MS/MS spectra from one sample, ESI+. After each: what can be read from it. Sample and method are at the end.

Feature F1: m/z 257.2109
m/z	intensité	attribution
81.0705	536	C6H9+ (C9H20O3 lost)
83.0861	480	C6H11+ (C9H18O3 lost)
95.0860	999	C7H11+ (C8H18O3 lost)
97.1017	364	C7H13+ (C8H16O3 lost)
105.0703	132	C8H9+ (C7H20O3 lost)
107.0860	204	C8H11+ (C7H18O3 lost)
109.1015	730	C8H13+ (C7H16O3 lost)
119.0859	209	C9H11+ (C6H18O3 lost)
121.1013	152
123.1171	409	C9H15+ (C6H14O3 lost)
133.1012	267
145.1013	143
147.1170	162
157.1009	124
159.1172	143	C12H15+ (C3H14O3 lost)
179.1795	286	C13H23+ (C2H6O3 lost)
183.1169	209
189.1638	369	C14H21+ (CH8O3 lost)
197.1327	258
199.1485	165
207.1740	150
243.1954	973	C14H27O3+ (CH2 lost)
Which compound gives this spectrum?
Ion C15H29O3+, likely [M+H]+ of C15H28O3; structure open. Estimated probability 0.95. Elutes at 10.5 min.
Structure candidates for C15H28O3 [M+H]+, most likely first: methyl 12-oxotetradecanoate, CCC(=O)CCCCCCCCCCC(=O)OC, p=15%; none of these, p=85%

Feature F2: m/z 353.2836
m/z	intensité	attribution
81.0706	408	C6H9+
83.0498	341	C5H7O+
93.0704	270	C7H9+
95.0861	374	C7H11+
105.0703	298	C8H9+
107.0860	384	C8H11+
109.1016	999	C8H13+
119.0857	441	C9H11+
121.1014	345
123.1175	197	C9H15+
131.0856	184	C10H11+
133.1013	369
135.1172	218	C10H15+
143.0857	199	C11H11+
145.1012	394
147.1166	292	C11H15+
159.1170	411	C12H15+ (C13H22O lost)
173.1330	221	C13H17+ (C12H20O lost)
201.1641	225	C15H21+ (C10H16O lost)
297.2209	222
335.2731	239
353.2849	812	C25H37O+ (precursor)
Annotation?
The ion is C25H37O+. Estimated probability 1.00. Elutes at 11.7 min.

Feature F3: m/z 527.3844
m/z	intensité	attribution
79.0549	60	C6H7+
81.0705	78	C6H9+
83.0497	49	C5H7O+
93.0706	78	C7H9+
95.0497	81	C6H7O+
95.0861	66	C7H11+
107.0859	75	C8H11+
109.0653	56	C7H9O+
109.1017	54	C8H13+
119.0860	82	C9H11+
121.0652	51	C8H9O+
121.1017	55
131.0861	60	C10H11+
133.1012	50
145.1018	74
147.0800	52	C10H11O+
149.0966	73	C10H13O+
159.1175	61	C12H15+
161.0968	64	C11H13O+
173.1325	53	C13H17+
509.3759	87	C32H49N2O3+ (H2O lost)
527.3853	999	C32H51N2O4+ (precursor)
What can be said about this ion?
Tentative composition C32H51N2O4+. Estimated probability 0.82. Elutes at 9.1 min.

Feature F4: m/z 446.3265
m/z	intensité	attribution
81.0704	113	C6H9+
93.0704	137	C7H9+
95.0495	117	C6H7O+
95.0859	157	C7H11+
98.0969	999	C6H12N+
105.0705	86	C8H9+
107.0860	129	C8H11+
109.0651	105	C7H9O+
109.1015	111	C8H13+
119.0856	99	C9H11+
121.1012	117
131.0860	91	C10H11+
133.1014	159
145.1012	90
159.1168	99	C12H15+
161.0960	94	C11H13O+
171.1171	89	C13H15+
210.1491	225	C12H20NO2+
228.1597	158	C12H22NO3+
236.1498	156
410.3105	107
428.3170	345	C27H42NO3+ (H2O lost)
Annotation?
The ion is C27H44NO4+. Estimated probability 0.99. Elutes at 10.0 min.

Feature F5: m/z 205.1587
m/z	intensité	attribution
93.0705	53	C7H9+ (C7H12O lost)
95.0861	44	C7H11+ (C7H10O lost)
105.0702	57	C8H9+ (C6H12O lost)
107.0858	113	C8H11+ (C6H10O lost)
109.1014	48	C8H13+ (C6H8O lost)
119.0858	59	C9H11+ (C5H10O lost)
121.0651	41	C8H9O+ (C6H12 lost)
121.1014	69
131.0856	64	C10H11+ (C4H10O lost)
133.1015	33
135.0805	67	C9H11O+ (C5H10 lost)
145.1013	149
147.1167	58	C11H15+ (C3H6O lost)
149.0232	33
149.0962	60	C10H13O+ (C4H8 lost)
159.1168	61	C12H15+ (C2H6O lost)
161.1326	83	C12H17+ (C2H4O lost)
163.1116	43	C11H15O+ (C3H6 lost)
163.1481	140	C12H19+ (C2H2O lost)
187.1121	39
187.1481	91	C14H19+ (H2O lost)
205.1588	999	C14H21O+ (precursor)
Which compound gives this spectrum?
Level 3: related to the [M+H-2H2O]+ ion of 5-hydroxyculmorin, CC1(C)C(O)CCC2(C)C3C(O)CC2(C)C(O)C31, with -CH2 (-14.0157 Da). Ion formula C14H21O+. The formula is firmer than the structure. Elutes at 10.2 min.

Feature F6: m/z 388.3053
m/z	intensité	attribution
81.0705	779	C6H9+
83.0861	265	C6H11+
95.0860	805	C7H11+
97.1017	211	C7H13+
107.0859	259	C8H11+
109.1016	675	C8H13+
119.0857	214	C9H11+
121.1013	352
123.1170	344	C9H15+
133.1013	255
135.1169	296	C10H15+
147.1168	281	C11H15+
149.1327	286	C11H17+
161.1326	209	C12H17+
165.1277	217	C11H17O+
243.2115	311	C18H27+ (C3H15NO5 lost)
261.2216	476	C18H29O+ (C3H13NO4 lost)
289.2160	659
293.2474	999	C19H33O2+ (C2H9NO3 lost)
307.2268	685	C19H31O3+ (C2H11NO2 lost)
321.2788	228
339.2541	301	C20H35O4+ (CH7NO lost)
Which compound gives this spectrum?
Ion C21H42NO5+, likely [M+NH4]+ of C21H38O5; structure open. Estimated probability 0.97. Elutes at 10.8 min.

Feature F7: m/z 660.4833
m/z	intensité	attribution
79.0549	74	C6H7+
81.0704	90	C6H9+
91.0548	87	C7H7+
93.0704	92	C7H9+
95.0861	101	C7H11+
105.0703	90	C8H9+
107.0859	125	C8H11+
109.1015	88	C8H13+
119.0858	68	C9H11+
121.1014	67
131.0857	82	C10H11+
133.1012	86
145.1012	52
159.1170	86	C12H15+
164.1069	88	C10H14NO+
182.1178	119	C10H16NO2+
398.2681	68	C22H38O6+•
416.2794	121
606.4518	102
624.4626	223	C39H62NO5+ (2 H2O lost)
642.4731	360	C39H64NO6+ (H2O lost)
660.4835	999	C39H66NO7+ (precursor)
Best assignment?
Tentative composition C39H66NO7+. Estimated probability 0.65. Elutes at 9.2 min.

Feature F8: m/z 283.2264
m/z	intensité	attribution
81.0705	286	C6H9+
83.0861	111	C6H11+
93.0705	162	C7H9+ (C10H22O3 lost)
95.0860	326	C7H11+ (C10H20O3 lost)
97.0653	140	C6H9O+ (C11H22O2 lost)
107.0859	205	C8H11+ (C9H20O3 lost)
109.1015	257	C8H13+ (C9H18O3 lost)
119.0857	139	C9H11+ (C8H20O3 lost)
121.1014	297
123.0807	207	C8H11O+ (C9H20O2 lost)
123.1169	104	C9H15+ (C8H16O3 lost)
133.1012	178
135.1169	204	C10H15+ (C7H16O3 lost)
145.1012	110
147.1167	179	C11H15+ (C6H16O3 lost)
159.1170	112
193.1586	107
223.1486	128
229.1951	165	C17H25+ (3 H2O lost)
247.2057	208	C17H27O+ (2 H2O lost)
265.1578	121
265.2162	999	C17H29O2+ (H2O lost)
What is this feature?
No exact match. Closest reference: FA 18:2;O3 ([M+H-H2O]+ 311.2217), shifted by -27.9949 (-CO). Ion formula C17H31O3+. Treat the relationship as a lead only. Elutes at 10.3 min.

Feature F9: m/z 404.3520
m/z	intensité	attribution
79.0549	235	C6H7+
81.0705	830	C6H9+
83.0862	233	C6H11+
93.0704	488	C7H9+
95.0860	554	C7H11+
105.0702	645	C8H9+
107.0858	780	C8H11+
109.0651	263	C7H9O+
109.1015	999	C8H13+
119.0857	879	C9H11+
121.1014	856
123.1169	489	C9H15+
133.1013	466
135.1169	675	C10H15+
145.1010	376
147.1167	552	C11H15+
159.1169	352	C12H15+
161.1324	822	C12H17+
163.1116	203	C11H15O+
201.1637	228	C15H21+
217.1950	978	C16H25+ (C10H21NO2 lost)
219.1742	509	C15H23O+ (C11H23NO lost)
Best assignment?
The ion is C26H46NO2+. Estimated probability 0.99. Elutes at 11.8 min.

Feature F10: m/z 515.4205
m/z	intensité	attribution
79.0549	30
81.0705	116	C6H9+
84.0815	54	C5H10N+
93.0702	52	C7H9+
95.0860	87	C7H11+
107.0859	56	C8H11+
109.1014	62	C8H13+
114.0916	692	C6H12NO+
121.1015	48
123.1170	43	C9H15+
131.1180	546	C6H15N2O+
135.1171	45	C10H15+
137.1327	80	C10H17+
143.1179	81	C7H15N2O+
149.1327	44	C11H17+
199.1803	68	C11H23N2O+
318.2793	36
335.3056	60
403.3684	255	C26H47N2O+ (C6H8O2 lost)
471.4309	999	C31H55N2O+ (CO2 lost)
515.4213	71	C32H55N2O3+ (precursor)
Identity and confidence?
Ion C32H55N2O3+, likely [M+H]+ of C32H54N2O3; structure open. Estimated probability 0.94. Elutes at 10.0 min.

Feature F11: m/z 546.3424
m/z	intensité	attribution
81.0705	348	C6H9+
93.0704	339	C7H9+
95.0861	395	C7H11+
105.0703	261	C8H9+
107.0861	399	C8H11+
109.0652	356	C7H9O+
109.1016	226	C8H13+
119.0857	281	C9H11+
133.1013	228
135.0807	279	C9H11O+
145.1015	323
147.1167	233	C11H15+
159.1170	218	C12H15+
163.1117	286	C11H15O+
180.1021	568	C10H14NO2+
189.1277	338	C13H17O+
191.1065	423	C12H15O2+
217.1589	229	C15H21O+
236.1282	999	C13H18NO3+
257.1902	276	C18H25O+
275.2007	966	C18H27O2+
528.3322	251	C31H46NO6+ (H2O lost)
Best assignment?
The ion is C31H48NO7+. Estimated probability 0.96. Elutes at 10.4 min.

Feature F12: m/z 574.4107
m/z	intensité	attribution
81.0705	451	C6H9+
84.0450	200	C4H6NO+
93.0704	286	C7H9+
95.0861	625	C7H11+
105.0700	213	C8H9+
107.0861	247	C8H11+
109.1016	332	C8H13+
119.0855	230	C9H11+
121.1016	280
133.1013	232
135.1168	313	C10H15+
137.1324	184	C10H17+
144.0656	203	C6H10NO3+
145.1011	272
147.1165	203	C11H15+
149.1330	183	C11H17+
158.0812	999	C7H12NO3+
159.1168	418	C12H15+
161.1323	236	C12H17+
218.1023	604	C9H16NO5+
455.3552	242	C33H45N+•
536.3957	695	C31H54NO6+ (C3H2 lost)
Identity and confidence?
The ion is C34H56NO6+. Estimated probability 0.99. Elutes at 10.8 min.

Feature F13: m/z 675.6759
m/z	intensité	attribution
81.0706	135	C6H9+
83.0862	174	C6H11+
93.0704	54	C7H9+
95.0861	171	C7H11+
97.0652	49	C6H9O+
97.1017	214	C7H13+
100.0762	55	C5H10NO+
107.0858	51	C8H11+
109.1015	108	C8H13+
111.0807	59	C7H11O+
111.1172	99	C8H15+
114.0916	64	C6H12NO+
121.1013	86
123.1170	60	C9H15+
125.0964	46	C8H13O+
128.1073	48	C7H14NO+
135.1170	107	C10H15+
149.1330	95	C11H17+
163.1484	59	C12H19+
303.3048	183	C22H39+
321.3152	280	C22H41O+
338.3418	999	C22H44NO+
Identity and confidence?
The ion is C44H87N2O2+. Likely class: Fatty Acyls. Estimated probability 0.99. Elutes at 12.4 min.

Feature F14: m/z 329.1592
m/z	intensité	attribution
81.0706	267	C6H9+
93.0705	192	C7H9+
95.0860	277	C7H11+
105.0704	183	C8H9+
107.0859	299	C8H11+
109.1014	236	C8H13+
119.0858	290	C9H11+
121.1014	284
129.0184	999	C5H5O4+
131.0857	220	C10H11+ (C6H14O7 lost)
133.1015	204
139.0026	292
145.1012	332
147.1170	213	C11H15+ (C5H10O7 lost)
157.0132	447	C6H5O5+ (C10H20O2 lost)
157.1011	177
159.1170	416	C12H15+ (C4H10O7 lost)
173.1324	262	C13H17+ (C3H8O7 lost)
185.0812	176	C9H13O4+ (C7H12O3 lost)
215.1796	293
269.1907	185
297.1853	230
What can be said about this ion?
The ion is C16H25O7+. Estimated probability 0.97. Elutes at 10.8 min.

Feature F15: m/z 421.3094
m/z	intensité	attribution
81.0706	107	C6H9+
83.0862	392	C6H11+
93.0704	97	C7H9+
95.0861	162	C7H11+
97.1018	81	C7H13+
107.0859	124	C8H11+
109.1013	157	C8H13+
119.0860	81	C9H11+
121.1016	115
133.1015	88
135.1171	73	C10H15+
157.1019	83
173.0960	135	C12H13O+
183.1176	85	C14H15+
199.1116	291	C14H15O+
213.1288	111	C15H17O+
237.1274	231	C17H17O+ (C12H24O lost)
263.1449	83
265.1589	190	C19H21O+ (C10H20O lost)
281.1546	137	C19H21O2+ (C10H20 lost)
403.2988	203
421.3119	999	C29H41O2+ (precursor)
What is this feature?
The ion is C29H41O2+. Estimated probability 0.94. Elutes at 11.3 min.

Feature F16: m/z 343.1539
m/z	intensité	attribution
81.0705	46	C6H9+
95.0860	52	C7H11+
101.0602	156	C5H9O2+
105.0339	66	C7H5O+
109.1016	33
129.0548	702	C6H9O3+
133.1014	37
163.0755	106	C10H11O2+ (C10H12O3 lost)
241.1223	999	C16H17O2+ (C4H6O3 lost)
311.1642	761
Best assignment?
Tentative composition C20H23O5+. Estimated probability 0.88. Elutes at 10.5 min.

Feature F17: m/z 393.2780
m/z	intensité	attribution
81.0705	381	C6H9+
93.0703	159	C7H9+
95.0860	235	C7H11+
105.0703	224	C8H9+
107.0857	310	C8H11+
109.1015	427	C8H13+
119.0856	210	C9H11+
121.1017	256
123.1173	166	C9H15+
133.1010	230
135.1171	185	C10H15+
145.1013	175
147.1169	161	C11H15+
157.1012	177
173.0965	486	C12H13O+
197.1331	146	C15H17+ (C12H20O2 lost)
225.1277	203	C16H17O+ (C11H20O lost)
237.1279	195	C17H17O+ (C10H20O lost)
265.1586	217	C19H21O+ (C8H16O lost)
267.1749	160	C19H23O+ (C8H14O lost)
375.2691	713	C27H35O+ (H2O lost)
393.2813	999	C27H37O2+ (precursor)
Annotation?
The ion is C27H37O2+. Estimated probability 0.97. Elutes at 11.0 min.

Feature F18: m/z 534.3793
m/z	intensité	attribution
81.0705	23	C6H9+
84.0814	20	C5H10N+
93.0704	23	C7H9+
95.0860	53	C7H11+
107.0859	26	C8H11+
112.0760	63	C6H10NO+
113.0965	31	C7H13O+
119.0858	22	C9H11+
121.1014	24
133.1014	28
147.1168	24	C11H15+
156.1021	26	C8H14NO2+
159.1168	23	C12H15+
173.1325	29	C13H17+
190.1587	21	C13H20N+
208.1697	108	C13H22NO+
264.1958	35	C16H26NO2+
282.2065	35	C16H28NO3+
292.1915	21	C17H26NO3+
498.3582	54	C31H48NO4+ (2 H2O lost)
516.3687	242	C31H50NO5+ (H2O lost)
534.3792	999	C31H52NO6+ (precursor)
What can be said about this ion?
The ion is C31H52NO6+. Estimated probability 0.97. Elutes at 10.4 min.

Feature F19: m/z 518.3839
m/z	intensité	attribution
81.0696	30	C6H9+
93.0703	33	C7H9+
95.0860	103	C7H11+
102.0555	27	C4H8NO2+
104.1074	45	C5H14NO+
105.0703	35	C8H9+
107.0859	56	C8H11+
110.0968	32	C7H12N+
119.0857	42	C9H11+
121.1013	36
133.1013	50
135.1169	36	C10H15+
138.0913	27	C8H12NO+
147.1168	57	C11H15+
156.1020	92	C8H14NO2+
184.0734	58	C9H12O4+•
288.2317	29
362.2690	27	C22H36NO3+ (C9H16O2 lost)
426.3365	88
444.3472	298	C28H46NO3+ (C3H6O2 lost)
500.3735	138	C31H50NO4+ (H2O lost)
518.3843	999	C31H52NO5+ (precursor)
Which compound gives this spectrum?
The ion is C31H52NO5+. Estimated probability 1.00. Elutes at 9.8 min.

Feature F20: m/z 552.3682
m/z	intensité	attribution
80.0501	148	C5H6N+
81.0705	57	C6H9+
82.0657	236	C5H8N+
91.0550	47	C7H7+
93.0703	68	C7H9+
95.0860	66	C7H11+
97.0653	354	C6H9O+
105.0705	50	C8H9+
107.0860	53	C8H11+
119.0854	54	C9H11+
121.1019	48
131.0857	71	C10H11+
132.0811	58	C9H10N+
133.1017	48
145.1007	61
149.0961	82	C10H13O+
174.1278	199	C12H16N+
184.0736	131	C9H12O4+•
194.1183	80	C11H16NO2+
516.3665	95
534.3578	296	C34H48NO4+ (H2O lost)
552.3675	999	C34H50NO5+ (precursor)
What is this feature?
Precursor ion composition C34H50NO5+; no structure assigned. Elutes at 10.6 min.

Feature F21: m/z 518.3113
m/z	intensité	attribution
80.0501	436	C5H6N+
82.0657	282	C5H8N+
94.0656	64	C6H8N+
97.0652	445	C6H9O+
140.0706	285	C7H10NO2+
149.0961	55	C10H13O+
167.1068	38	C10H15O2+
176.1067	40	C11H14NO+
184.0733	122	C9H12O4+•
185.0770	55
186.0776	38
194.1175	103	C11H16NO2+
209.1174	41	C12H17O3+
211.1119	46	C15H15O+
254.1385	88	C13H20NO4+
327.1953	76
422.2687	110	C24H38O6+•
440.2794	267	C27H38NO4+ (C2H6O3 lost)
456.3106	66
482.2908	56	C29H40NO5+ (2 H2O lost)
500.3007	719	C29H42NO6+ (H2O lost)
518.3114	999	C29H44NO7+ (precursor)
Which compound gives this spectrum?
The ion is C29H44NO7+. Estimated probability 0.98. Elutes at 9.4 min.

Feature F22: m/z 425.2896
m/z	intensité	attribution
81.0705	622	C6H9+
83.0497	356	C5H7O+
93.0704	556	C7H9+
95.0496	473	C6H7O+
95.0859	608	C7H11+
97.0652	311	C6H9O+
105.0703	449	C8H9+
107.0859	652	C8H11+
109.0653	413	C7H9O+
109.1015	999	C8H13+
119.0858	490	C9H11+
121.1014	445
123.1171	321	C9H15+
131.0857	336	C10H11+
133.1013	579
135.0806	367	C9H11O+
145.1013	538
147.1169	332	C11H15+
157.1009	426
159.1167	521	C12H15+
161.0962	296	C11H13O+
389.2705	440	C24H37O4+ (2 H2O lost)
Identity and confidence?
The ion is C24H41O6+. This ion alone may not settle the call. Estimated probability 0.94. Elutes at 10.2 min.

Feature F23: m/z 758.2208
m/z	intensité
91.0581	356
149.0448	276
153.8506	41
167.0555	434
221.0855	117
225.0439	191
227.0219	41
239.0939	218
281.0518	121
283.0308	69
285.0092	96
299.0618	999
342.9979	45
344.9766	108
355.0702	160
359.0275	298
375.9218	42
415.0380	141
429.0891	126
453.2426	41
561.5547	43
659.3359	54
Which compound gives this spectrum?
Unassigned. Elutes at 12.3 min.

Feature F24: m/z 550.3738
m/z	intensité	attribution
81.0705	169	C6H9+
93.0704	203	C7H9+
95.0496	178	C6H7O+
95.0860	248	C7H11+
105.0702	190	C8H9+
107.0858	189	C8H11+
109.0652	166	C7H9O+
109.1018	165	C8H13+
119.0858	213	C9H11+
121.1015	175
123.0807	172	C8H11O+
131.0860	133	C10H11+
133.1013	159
135.0806	175	C9H11O+
140.1069	458	C8H14NO+
145.1013	158
156.1024	383	C8H14NO2+
159.1176	144	C12H15+
171.1171	146	C13H15+
476.3373	141	C28H46NO5+ (C3H6O2 lost)
514.3528	149	C31H48NO5+ (2 H2O lost)
532.3633	999	C31H50NO6+ (H2O lost)
What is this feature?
The ion is C31H52NO7+. Estimated probability 0.93. Elutes at 9.3 min.

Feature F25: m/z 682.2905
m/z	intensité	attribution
80.0501	358	C5H6N+
82.0657	721	C5H8N+
94.0657	114	C6H8N+
95.0496	92	C6H7O+
97.0652	81	C6H9O+
129.0700	137	C10H9+
132.0809	224	C9H10N+
133.0887	165
137.0598	65	C8H9O2+
155.0855	89	C12H11+
161.0963	66	C11H13O+
194.1176	160	C11H16NO2+
206.0732	85
208.0887	499
222.1047	75
322.1562	70	C10H30NO6P2+
536.2428	65
566.3024	268
584.3143	128	C33H47NO6P+ (H3PO4 lost)
646.2697	84	C33H46NO8P2+ (2 H2O lost)
664.2797	999	C33H48NO9P2+ (H2O lost)
682.2894	276	C33H50NO10P2+ (precursor)
Best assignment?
Formula C33H49NO10P2 ([M+H]+), rings plus double bonds: 11. No structure assigned. Elutes at 9.6 min.

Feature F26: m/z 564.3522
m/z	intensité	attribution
81.0705	71	C6H9+
93.0704	63	C7H9+
95.0860	106	C7H11+
107.0859	106	C8H11+
108.0812	74	C7H10N+
109.0651	187	C7H9O+
119.0858	67	C9H11+
134.0965	80	C9H12N+
135.0805	360	C9H11O+
145.1012	100
152.1070	120	C9H14NO+
163.1117	135	C11H15O+
173.0961	64	C12H13O+
180.1019	403	C10H14NO2+
191.1066	168	C12H15O2+
199.1481	86	C15H19+
208.1331	61	C12H18NO2+
217.1587	96	C15H21O+
236.1281	521	C13H18NO3+
257.1898	182
275.2005	240	C18H27O2+
528.3320	999	C31H46NO6+ (2 H2O lost)
Identity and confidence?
The ion is C31H50NO8+. Estimated probability 0.98. Elutes at 10.0 min.

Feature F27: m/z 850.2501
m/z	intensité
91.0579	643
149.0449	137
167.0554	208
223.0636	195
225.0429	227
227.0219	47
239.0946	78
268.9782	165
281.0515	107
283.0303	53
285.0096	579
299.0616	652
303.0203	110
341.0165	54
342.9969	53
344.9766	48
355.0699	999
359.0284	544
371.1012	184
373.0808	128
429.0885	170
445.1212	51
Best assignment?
Unassigned. Elutes at 11.3 min.

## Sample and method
Source given for the study: environmental samples
MS platform: Q Exactive
Preparation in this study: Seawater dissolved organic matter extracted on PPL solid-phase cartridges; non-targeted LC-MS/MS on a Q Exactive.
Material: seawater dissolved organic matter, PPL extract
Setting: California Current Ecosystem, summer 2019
Extract: PPL solid-phase extraction
Title: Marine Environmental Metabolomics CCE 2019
